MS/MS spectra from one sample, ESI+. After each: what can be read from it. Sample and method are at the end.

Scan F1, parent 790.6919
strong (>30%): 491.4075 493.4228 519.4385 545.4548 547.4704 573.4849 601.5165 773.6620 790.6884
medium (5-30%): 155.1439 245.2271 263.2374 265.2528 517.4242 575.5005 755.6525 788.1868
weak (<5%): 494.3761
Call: Level 3: TG 46:3 | C49H88O6 | [M+NH4]+. Observed at 9.6 min.
Fragment ions: m/z 155.1439 C10H19O+ | m/z 245.2271 C18H29+ | m/z 263.2374 C18H31O+ | m/z 265.2528 C18H33O+ | m/z 517.4242 C33H57O4+ | m/z 545.4548 C35H61O4+ | m/z 547.4704 C35H63O4+ | m/z 755.6525 C49H87O5+ loss of H2O + NH3 | m/z 790.6884 C49H92NO6+ (precursor)

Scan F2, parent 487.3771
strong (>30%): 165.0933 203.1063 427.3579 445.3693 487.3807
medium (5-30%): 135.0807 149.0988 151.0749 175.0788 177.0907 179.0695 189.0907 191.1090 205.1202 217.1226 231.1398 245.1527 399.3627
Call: Composition C31H51O4+; not identified further. (p = 1.00). Observed at 11.1 min.
Fragment ions: m/z 135.0807 C9H11O+ | m/z 151.0749 C9H11O2+ | m/z 177.0907 C11H13O2+ | m/z 189.0907 C12H13O2+ | m/z 203.1063 C13H15O2+ | m/z 217.1226 C14H17O2+ | m/z 231.1398 C15H19O2+ | m/z 399.3627 C28H47O+ loss of C3H4O3 | m/z 427.3579 C29H47O2+ loss of C2H4O2 | m/z 445.3693 C29H49O3+ loss of C2H2O | m/z 487.3807 C31H51O4+ (precursor)

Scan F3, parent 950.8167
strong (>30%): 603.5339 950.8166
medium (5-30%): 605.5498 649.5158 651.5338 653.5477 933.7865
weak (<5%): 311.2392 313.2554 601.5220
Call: Composition C61H108NO6+; not identified further. Likely class: Glycerolipids. (p = 0.99). Observed at 10.5 min.
Fragment ions: m/z 311.2392 C22H31O+ | m/z 313.2554 C22H33O+ | m/z 601.5220 C39H69O4+ | m/z 603.5339 C39H71O4+ | m/z 605.5498 C39H73O4+ | m/z 651.5338 C43H71O4+ | m/z 950.8166 C61H108NO6+ (precursor)

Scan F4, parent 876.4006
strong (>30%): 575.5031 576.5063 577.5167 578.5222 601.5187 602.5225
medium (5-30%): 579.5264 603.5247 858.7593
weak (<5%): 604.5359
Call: Unknown. Observed at 10.4 min.

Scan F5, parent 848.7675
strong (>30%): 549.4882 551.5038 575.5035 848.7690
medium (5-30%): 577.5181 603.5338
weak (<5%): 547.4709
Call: triacylglycerol; TG 50:2; C53H98O6; [M+NH4]+. Observed at 10.9 min.
Fragment ions: m/z 547.4709 C35H63O4+ | m/z 549.4882 C35H65O4+ | m/z 551.5038 C35H67O4+ | m/z 575.5035 C37H67O4+ | m/z 577.5181 C37H69O4+ | m/z 603.5338 C39H71O4+ | m/z 848.7690 C53H102NO6+ (precursor)

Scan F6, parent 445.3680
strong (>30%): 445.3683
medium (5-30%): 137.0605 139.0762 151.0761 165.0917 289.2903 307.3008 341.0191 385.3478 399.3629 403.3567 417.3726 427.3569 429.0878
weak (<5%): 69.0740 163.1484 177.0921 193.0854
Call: Composition C29H49O3+; not identified further. (p = 0.98). Observed at 10.9 min.
Fragment ions: m/z 137.0605 C8H9O2+ | m/z 139.0762 C8H11O2+ | m/z 151.0761 C9H11O2+ | m/z 163.1484 C12H19+ | m/z 165.0917 C10H13O2+ | m/z 177.0921 C11H13O2+ | m/z 193.0854 C11H13O3+ | m/z 289.2903 C21H37+ loss of C8H12O3 | m/z 307.3008 C21H39O+ loss of C8H10O2 | m/z 385.3478 C27H45O+ loss of C2H4O2 | m/z 399.3629 C28H47O+ loss of CH2O2 | m/z 403.3567 C27H47O2+ loss of C2H2O | m/z 417.3726 C28H49O2+ loss of CO | m/z 427.3569 C29H47O2+ loss of H2O | m/z 445.3683 C29H49O3+ (precursor)

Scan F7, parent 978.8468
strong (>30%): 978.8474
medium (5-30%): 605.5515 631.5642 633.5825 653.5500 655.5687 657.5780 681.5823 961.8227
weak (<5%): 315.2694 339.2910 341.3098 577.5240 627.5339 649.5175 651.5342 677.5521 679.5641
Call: [M+NH4]+ of TG 60:7, C63H108O6 (rule-based lipid annotation). Observed at 10.7 min.
Fragment ions: m/z 315.2694 C22H35O+ | m/z 339.2910 C21H39O3+ | m/z 341.3098 C24H39N+• | m/z 605.5515 C39H73O4+ | m/z 627.5339 C41H71O4+ | m/z 631.5642 C41H75O4+ | m/z 633.5825 C41H77O4+ | m/z 649.5175 C43H69O4+ | m/z 651.5342 C43H71O4+ | m/z 653.5500 C43H73O4+ | m/z 655.5687 C43H75O4+ | m/z 677.5521 C45H73O4+ | m/z 679.5641 C45H75O4+ | m/z 681.5823 C45H77O4+ | m/z 961.8227 C63H109O6+ loss of NH3 | m/z 978.8474 C63H112NO6+ (precursor)

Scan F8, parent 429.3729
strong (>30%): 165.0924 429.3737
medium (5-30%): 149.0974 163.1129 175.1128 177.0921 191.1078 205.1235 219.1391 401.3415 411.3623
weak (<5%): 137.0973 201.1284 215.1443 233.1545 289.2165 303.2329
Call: Composition C29H49O2+; not identified further. Likely class: Prenol lipids. (p = 0.99). Observed at 10.7 min.
Fragment ions: m/z 137.0973 C9H13O+ | m/z 149.0974 C10H13O+ | m/z 163.1129 C11H15O+ | m/z 165.0924 C10H13O2+ | m/z 175.1128 C12H15O+ | m/z 177.0921 C11H13O2+ | m/z 191.1078 C12H15O2+ | m/z 201.1284 C14H17O+ | m/z 205.1235 C13H17O2+ | m/z 215.1443 C15H19O+ | m/z 219.1391 C14H19O2+ | m/z 233.1545 C15H21O2+ loss of C14H28 | m/z 289.2165 C19H29O2+ loss of C10H20 | m/z 303.2329 C20H31O2+ loss of C9H18 | m/z 401.3415 C27H45O2+ loss of C2H4 | m/z 411.3623 C29H47O+ loss of H2O | m/z 429.3737 C29H49O2+ (precursor)

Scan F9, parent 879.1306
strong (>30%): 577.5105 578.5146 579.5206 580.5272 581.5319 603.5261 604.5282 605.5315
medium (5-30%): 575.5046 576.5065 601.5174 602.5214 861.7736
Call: No annotation. Observed at 10.4 min.

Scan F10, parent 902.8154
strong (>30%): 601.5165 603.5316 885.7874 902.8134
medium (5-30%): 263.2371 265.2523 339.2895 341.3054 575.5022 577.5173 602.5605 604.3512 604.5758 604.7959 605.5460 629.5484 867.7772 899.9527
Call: Lipid: TG 54:3 (C57H104O6, [M+NH4]+). Sum composition; the individual chains are not resolved. Observed at 10.6 min.
Fragment ions: m/z 263.2371 C18H31O+ | m/z 265.2523 C18H33O+ | m/z 339.2895 C21H39O3+ | m/z 341.3054 C21H41O3+ | m/z 575.5022 C37H67O4+ | m/z 577.5173 C37H69O4+ | m/z 629.5484 C41H73O4+ | m/z 867.7772 C57H103O5+ loss of H2O + NH3 | m/z 885.7874 C57H105O6+ loss of NH3 | m/z 902.8134 C57H108NO6+ (precursor)

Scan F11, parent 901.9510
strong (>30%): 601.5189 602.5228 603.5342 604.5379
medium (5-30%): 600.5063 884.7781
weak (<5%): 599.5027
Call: Unknown. Observed at 10.8 min.

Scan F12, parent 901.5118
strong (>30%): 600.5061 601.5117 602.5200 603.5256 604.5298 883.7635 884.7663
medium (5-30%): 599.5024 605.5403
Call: Unassigned. Observed at 10.3 min.

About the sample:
Organism: Rattus norvegicus
Sample metadata: method: QTOF positive mode; material: mammary gland fat pad
Data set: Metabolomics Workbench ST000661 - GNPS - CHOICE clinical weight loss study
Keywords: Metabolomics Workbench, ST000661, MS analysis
